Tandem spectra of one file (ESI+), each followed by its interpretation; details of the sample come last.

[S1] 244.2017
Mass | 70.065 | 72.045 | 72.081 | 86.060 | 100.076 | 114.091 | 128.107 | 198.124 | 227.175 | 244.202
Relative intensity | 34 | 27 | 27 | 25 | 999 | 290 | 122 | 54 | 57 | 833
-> Ion C12H26N3O2+, likely [M+H]+ of C12H25N3O2; structure open. It comes off at 25 s.
Peak assignments: 244.202 C12H26N3O2+ (precursor); 227.175 C12H23N2O2+ (NH3 lost); 128.107 C7H14NO+; 114.091 C6H12NO+; 100.076 C5H10NO+
Chance of each structure for C12H25N3O2 [M+H]+: CCC(=O)NCCCCNCCCNC(C)=O (in silico): 0.17; CCC(=O)NCCCNCCCCNC(C)=O (in silico): 0.04; not listed: 0.79

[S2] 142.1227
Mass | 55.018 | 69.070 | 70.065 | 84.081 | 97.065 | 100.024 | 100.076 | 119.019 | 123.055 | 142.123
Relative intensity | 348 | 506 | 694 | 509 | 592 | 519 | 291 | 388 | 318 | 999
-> The ion is C8H16NO+. It comes off at 25 s.
Peak assignments: 142.123 C8H16NO+ (precursor); 100.076 C5H10NO+ (C3H6 lost); 97.065 C6H9O+ (C2H7N lost); 84.081 C5H10N+ (C3H6O lost); 70.065 C4H8N+ (C4H8O lost); 69.070 C5H9+ (C3H7NO lost); 55.018 C3H3O+ (C5H13N lost)

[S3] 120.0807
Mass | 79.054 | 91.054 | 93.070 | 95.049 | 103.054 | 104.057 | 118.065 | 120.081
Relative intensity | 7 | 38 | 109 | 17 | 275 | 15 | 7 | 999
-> The ion is C8H10N+. It comes off at 25 s.
Peak assignments: 120.081 C8H10N+ (precursor); 103.054 C8H7+ (NH3 lost); 93.070 C7H9+ (HCN lost); 91.054 C7H7+ (CH3N lost)

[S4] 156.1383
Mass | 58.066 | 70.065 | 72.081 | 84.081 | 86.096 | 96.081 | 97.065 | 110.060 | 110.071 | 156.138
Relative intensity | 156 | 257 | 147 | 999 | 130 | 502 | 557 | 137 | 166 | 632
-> The ion is C9H18NO+. It comes off at 26 s.
Peak assignments: 156.138 C9H18NO+ (precursor); 97.065 C6H9O+ (C3H9N lost); 96.081 C6H10N+ (C3H8O lost); 86.096 C5H12N+ (C4H6O lost); 84.081 C5H10N+ (C4H8O lost); 72.081 C4H10N+ (C5H8O lost); 70.065 C4H8N+ (C5H10O lost); 58.066 C3H8N+ (C6H10O lost)

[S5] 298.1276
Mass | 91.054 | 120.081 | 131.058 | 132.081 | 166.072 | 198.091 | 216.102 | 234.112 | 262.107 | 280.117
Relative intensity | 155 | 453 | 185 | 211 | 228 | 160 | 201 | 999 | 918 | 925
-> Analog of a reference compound (O=CC(NC(Cc1ccccc1)C(=O)O)C(O)C(O)C(O)CO); mass difference -30.0106, -CH2O. So [M+H]+ of C14H19NO6. Treat the relationship as a lead only. It comes off at 28 s.
Peak assignments: 280.117 C14H18NO5+ (H2O lost); 262.107 C14H16NO4+ (2 H2O lost); 234.112 C13H16NO3+ (CH2O2 + H2O lost); 216.102 C13H14NO2+ (CH6O4 lost); 198.091 C13H12NO+; 132.081 C9H10N+; 120.081 C8H10N+; 91.054 C7H7+

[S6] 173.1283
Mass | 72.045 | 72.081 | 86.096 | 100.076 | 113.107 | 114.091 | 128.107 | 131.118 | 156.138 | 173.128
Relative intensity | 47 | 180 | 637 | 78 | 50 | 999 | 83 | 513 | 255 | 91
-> Level 2: N-(4-acetamidobutyl)acetamide | C8H16N2O2 | [M+H]+ | CC(=O)NCCCCNC(C)=O. It comes off at 28 s.
Peak assignments: 173.128 C8H17N2O2+ (precursor); 131.118 C6H15N2O+ (C2H2O lost); 128.107 C7H14NO+ (CH3NO lost); 114.091 C6H12NO+ (*CCCCNC(C)=O); 113.107 C6H13N2+ (C2H4O2 lost); 100.076 C5H10NO+ (*CCCNC(C)=O); 86.096 C5H12N+ (C3H5NO2 lost); 72.081 C4H10N+; 72.045 C3H6NO+

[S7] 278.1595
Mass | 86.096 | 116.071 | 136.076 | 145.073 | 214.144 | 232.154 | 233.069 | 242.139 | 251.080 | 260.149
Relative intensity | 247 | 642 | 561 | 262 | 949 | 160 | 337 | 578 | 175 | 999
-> Ion C12H24NO6+, likely [M+H]+ of C12H23NO6; structure open. It comes off at 29 s.
Peak assignments: 260.149 C12H22NO5+ (H2O lost); 242.139 C12H20NO4+ (2 H2O lost); 232.154 C11H22NO4+ (CH2O2 lost); 214.144 C11H20NO3+ (CH2O2 + H2O lost); 136.076 C8H10NO+; 116.071 C5H10NO2+; 86.096 C5H12N+

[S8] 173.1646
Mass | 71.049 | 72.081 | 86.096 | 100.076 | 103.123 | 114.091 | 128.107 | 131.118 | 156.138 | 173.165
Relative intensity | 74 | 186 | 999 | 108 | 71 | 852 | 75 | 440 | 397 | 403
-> Ion C9H21N2O+, likely [M+H]+ of C9H20N2O; structure open. It comes off at 30 s.
Peak assignments: 173.165 C9H21N2O+ (precursor); 156.138 C9H18NO+ (NH3 lost); 131.118 C6H15N2O+ (C3H6 lost); 128.107 C7H14NO+ (C2H7N lost); 114.091 C6H12NO+ (C3H9N lost); 103.123 C5H15N2+ (C4H6O lost); 100.076 C5H10NO+ (C4H11N lost); 86.096 C5H12N+ (C4H9NO lost); 72.081 C4H10N+; 71.049 C4H7O+
Chance of each structure for C9H20N2O [M+H]+: N-(5-aminopentyl)butanamide, CCCC(=O)NCCCCCN (in silico): 0.10; N-(5-aminopentyl)-2-methylpropanamide, CC(C)C(=O)NCCCCCN: 0.09; not listed: 0.81

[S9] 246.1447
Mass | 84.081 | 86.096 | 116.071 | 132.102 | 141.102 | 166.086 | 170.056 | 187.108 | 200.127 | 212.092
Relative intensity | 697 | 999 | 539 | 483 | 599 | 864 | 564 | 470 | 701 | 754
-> Ion C10H20N3O4+, likely [M+H]+ of C10H19N3O4; structure open. It comes off at 32 s.
Peak assignments: 187.108 C8H15N2O3+ (C2H5NO lost); 166.086 C9H12NO2+ (CH8N2O2 lost); 141.102 C7H13N2O+; 132.102 C6H14NO2+; 116.071 C5H10NO2+; 86.096 C5H12N+; 84.081 C5H10N+

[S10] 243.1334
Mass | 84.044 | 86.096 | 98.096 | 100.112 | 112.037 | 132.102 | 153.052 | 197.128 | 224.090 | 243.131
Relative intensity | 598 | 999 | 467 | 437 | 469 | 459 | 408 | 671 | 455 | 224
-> Ion C11H19N2O4+, likely [M+H]+ of C11H18N2O4; structure open. It comes off at 33 s.
Peak assignments: 243.131 C11H19N2O4+ (precursor); 197.128 C10H17N2O2+ (CH2O2 lost); 132.102 C6H14NO2+; 100.112 C6H14N+; 98.096 C6H12N+; 86.096 C5H12N+; 84.044 C4H6NO+
Chance of each structure for C11H18N2O4 [M+H]+: Pyroglutamylleucine, CC(C)CC(NC(=O)C1CCC(=O)N1)C(=O)O: 0.06; CC(C)CC1NC(=O)C(CCC(=O)O)NC1=O: 0.05; 3-(5-butan-2-yl-3,6-dioxopiperazin-2-yl)propanoic acid, CCC(C)C1NC(=O)C(CCC(=O)O)NC1=O: 0.03; not listed: 0.86

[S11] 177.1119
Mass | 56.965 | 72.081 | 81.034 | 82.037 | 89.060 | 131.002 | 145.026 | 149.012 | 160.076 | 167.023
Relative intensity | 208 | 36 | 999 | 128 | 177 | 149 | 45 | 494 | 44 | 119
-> Ion C8H17O4+, likely [M+H]+ of C8H16O4; structure open. It comes off at 38 s.
Peak assignments: 89.060 C4H9O2+ (C4H8O2 lost); 81.034 C5H5O+ (C3H12O3 lost)

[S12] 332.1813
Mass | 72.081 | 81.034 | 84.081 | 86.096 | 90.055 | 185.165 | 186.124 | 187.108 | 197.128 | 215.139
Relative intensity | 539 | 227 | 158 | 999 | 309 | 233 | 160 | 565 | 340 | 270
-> Ion C14H26N3O6+, likely [M+H]+ of C14H25N3O6; structure open. It comes off at 39 s.
Peak assignments: 215.139 C10H19N2O3+; 197.128 C10H17N2O2+; 187.108 C8H15N2O3+; 186.124 C8H16N3O2+; 185.165 C10H21N2O+; 90.055 C3H8NO2+; 86.096 C5H12N+; 84.081 C5H10N+; 81.034 C5H5O+; 72.081 C4H10N+

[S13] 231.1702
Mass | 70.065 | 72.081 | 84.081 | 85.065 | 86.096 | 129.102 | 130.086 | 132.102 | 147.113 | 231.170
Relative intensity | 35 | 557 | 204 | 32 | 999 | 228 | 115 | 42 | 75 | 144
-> The ion is C11H23N2O3+. Class: Carboxylic acids and derivatives. It comes off at 39 s.
Peak assignments: 231.170 C11H23N2O3+ (precursor); 147.113 C6H15N2O2+ (C5H8O lost); 132.102 C6H14NO2+ (C5H9NO lost); 130.086 C6H12NO2+; 129.102 C6H13N2O+; 86.096 C5H12N+; 84.081 C5H10N+; 72.081 C4H10N+

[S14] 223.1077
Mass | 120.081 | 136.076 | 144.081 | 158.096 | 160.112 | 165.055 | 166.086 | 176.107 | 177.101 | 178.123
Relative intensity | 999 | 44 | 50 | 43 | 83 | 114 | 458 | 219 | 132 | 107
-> C11H14N2O3, [M+H]+: Glycyl-L-phenylalanine or an isomer (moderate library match). NCC(=O)NC(Cc1ccccc1)C(=O)O. It comes off at 41 s.
Peak assignments: 166.086 C9H12NO2+ (C2H3NO lost); 165.055 C9H9O3+ (C2H6N2 lost); 120.081 C8H10N+

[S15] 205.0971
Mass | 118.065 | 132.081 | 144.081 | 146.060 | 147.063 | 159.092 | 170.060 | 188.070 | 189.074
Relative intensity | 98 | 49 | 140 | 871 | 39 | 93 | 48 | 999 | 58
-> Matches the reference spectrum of Tryptophan. Formula C11H12N2O2, ion [M+H]+, structure [nH]1cc(CC(N)C(=O)O)c2ccccc12. Could also be O=C(O)CNCc1c[nH]c2ccccc12. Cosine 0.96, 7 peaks. It comes off at 42 s.
Peak assignments: 188.070 C11H10NO2+ (NH3 lost); 170.060 C11H8NO+ (H2O + NH3 lost); 159.092 C10H11N2+ (CH2O2 lost); 146.060 C9H8NO+ (C2H5NO lost); 144.081 C10H10N+ (CH3NO2 lost); 132.081 C9H10N+ (C2H3NO2 lost); 118.065 C8H8N+ (C3H5NO2 lost)

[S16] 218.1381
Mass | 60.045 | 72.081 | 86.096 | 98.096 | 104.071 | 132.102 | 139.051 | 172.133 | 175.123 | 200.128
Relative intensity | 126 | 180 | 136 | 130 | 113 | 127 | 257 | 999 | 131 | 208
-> The ion is C10H20NO4+. It comes off at 43 s.
Peak assignments: 200.128 C10H18NO3+ (H2O lost); 172.133 C9H18NO2+ (CH2O2 lost); 132.102 C6H14NO2+ (C4H6O2 lost); 104.071 C4H10NO2+; 98.096 C6H12N+; 86.096 C5H12N+; 72.081 C4H10N+; 60.045 C2H6NO+

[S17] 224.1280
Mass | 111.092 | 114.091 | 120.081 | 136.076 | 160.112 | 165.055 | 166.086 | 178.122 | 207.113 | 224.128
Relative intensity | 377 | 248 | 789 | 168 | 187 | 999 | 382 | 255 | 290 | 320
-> The ion is C12H18NO3+. It comes off at 44 s.
Peak assignments: 224.128 C12H18NO3+ (precursor); 178.122 C11H16NO+ (CH2O2 lost); 166.086 C9H12NO2+ (C3H6O lost); 165.055 C9H9O3+ (C3H9N lost); 160.112 C11H14N+ (CH2O2 + H2O lost); 136.076 C8H10NO+ (C4H8O2 lost); 120.081 C8H10N+; 114.091 C6H12NO+

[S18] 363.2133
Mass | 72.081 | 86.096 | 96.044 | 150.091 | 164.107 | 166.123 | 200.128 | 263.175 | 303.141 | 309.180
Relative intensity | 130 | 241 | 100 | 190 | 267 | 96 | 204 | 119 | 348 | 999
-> Ion C16H31N2O7+, likely [M+H]+ of C16H30N2O7; structure open. It comes off at 54 s.
Peak assignments: 309.180 C16H25N2O4+ (3 H2O lost); 263.175 C15H23N2O2+; 200.128 C10H18NO3+; 166.123 C10H16NO+; 164.107 C10H14NO+; 150.091 C9H12NO+; 96.044 C5H6NO+; 86.096 C5H12N+; 72.081 C4H10N+

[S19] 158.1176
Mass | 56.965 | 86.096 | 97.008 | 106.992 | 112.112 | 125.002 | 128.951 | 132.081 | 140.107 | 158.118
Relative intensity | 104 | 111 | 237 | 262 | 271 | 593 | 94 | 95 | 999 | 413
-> The ion is C8H16NO2+. It comes off at 56 s.
Peak assignments: 158.118 C8H16NO2+ (precursor); 140.107 C8H14NO+ (H2O lost); 112.112 C7H14N+ (CH2O2 lost); 86.096 C5H12N+ (C3H4O2 lost)

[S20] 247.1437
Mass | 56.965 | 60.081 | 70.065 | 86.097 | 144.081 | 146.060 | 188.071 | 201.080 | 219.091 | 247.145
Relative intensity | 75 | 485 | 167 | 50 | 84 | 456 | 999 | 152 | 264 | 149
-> C14H18N2O2, [M+H]+: Hypaphorine or an isomer (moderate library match). C[N+](C)(C)C(Cc1c[nH]c2ccccc12)C(=O)[O-]. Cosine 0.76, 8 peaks. It comes off at 59 s.
Peak assignments: 247.145 C14H19N2O2+ (precursor); 188.071 C11H10NO2+ (C3H9N lost); 146.060 C9H8NO+; 144.081 C10H10N+; 60.081 C3H10N+

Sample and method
Organism or sample type: Homo sapiens
Acquired on: Q Exactive
Study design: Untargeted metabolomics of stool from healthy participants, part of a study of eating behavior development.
Material: stool
Method: C18 RP-UHPLC, Q Exactive, positive mode
Clinical group: healthy
Extract: ethanol-water (9:1)
Data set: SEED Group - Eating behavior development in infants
Tags: Metabolomics
Repository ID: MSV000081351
